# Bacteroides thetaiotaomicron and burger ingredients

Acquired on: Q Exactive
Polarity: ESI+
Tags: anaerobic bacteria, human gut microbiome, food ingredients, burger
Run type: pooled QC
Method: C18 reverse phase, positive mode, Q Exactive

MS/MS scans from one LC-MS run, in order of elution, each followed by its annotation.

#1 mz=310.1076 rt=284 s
210.055 2 C13H8NO2+
210.091 1 C14H12NO+
238.062 1
238.086 17 C15H12NO2+
268.965 1
282.076 27 C16H12NO4+
282.108 1
286.922 1
310.108 100 C18H16NO4+ (precursor)
Annotation?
Best ion formula, uncertain: C18H16NO4+.

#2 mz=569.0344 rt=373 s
68.050 2
92.050 9 C6H6N+
108.044 21 C6H6NO+
130.017 3
156.011 100
285.021 67
Identity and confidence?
Ion formula C20H19Cl2N8O4S2+; adduct and structure open. Likely class: Benzene and substituted derivatives.

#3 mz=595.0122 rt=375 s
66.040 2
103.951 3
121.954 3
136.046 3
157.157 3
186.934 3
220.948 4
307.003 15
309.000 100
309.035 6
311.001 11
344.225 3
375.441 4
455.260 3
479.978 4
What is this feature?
No confident match or formula.

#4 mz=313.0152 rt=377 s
65.039 9 C5H5+
93.034 12 C6H5O+
108.044 7 C6H6NO+
120.044 19 C7H6NO+
130.017 17 C4H5ClN3+
136.039 26 C7H6NO2+
138.055 11 C7H8NO2+
148.051 27 C7H6N3O+
184.006 100 C7H6NO3S+
191.962 2
198.023 3
247.037 3
262.057 2
313.016 69 C11H10ClN4O3S+ (precursor)
Identity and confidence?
Ion C11H10ClN4O3S+, likely [M+H]+ of C11H9ClN4O3S; structure open. Likely class: Benzene and substituted derivatives.
Chance of each structure for C11H9ClN4O3S [M+H]+: N-[4-[(6-chloropyridazin-3-yl)sulfamoyl]phenyl]formamide, O=CNc1ccc(S(=O)(=O)Nc2ccc(Cl)nn2)cc1 (in silico), p=0.23 | something else, p=0.77

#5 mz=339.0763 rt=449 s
65.039 3 C5H5+
93.034 2 C6H5O+
102.943 1
108.044 2 C6H6NO+
120.045 4 C7H6NO+
125.058 1
126.067 2 C5H8N3O+
136.040 6 C7H6NO2+
138.055 2 C7H8NO2+
140.045 1 C5H6N3O2+
148.051 4 C7H6N3O+
154.061 13 C6H8N3O2+
155.069 21 C6H9N3O2+•
156.077 25 C6H10N3O2+
162.066 1 C8H8N3O+
184.006 13 C7H6NO3S+
201.054 1
218.023 2 C6H8N3O4S+
262.919 1
273.098 8 C13H13N4O3+
277.115 1
339.076 100 C13H15N4O5S+ (precursor)
Best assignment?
Ion C13H15N4O5S+, likely [M+H]+ of C13H14N4O5S; structure open. Likely class: Benzene and substituted derivatives.
Chance of each structure for C13H14N4O5S [M+H]+: COc1cc(NS(=O)(=O)c2ccc(NC=O)cc2)nc(OC)n1, p=0.49 | COc1cc(OC)nc(NS(=O)(=O)c2ccc(NC=O)cc2)n1 (in silico), p=0.06 | something else, p=0.45
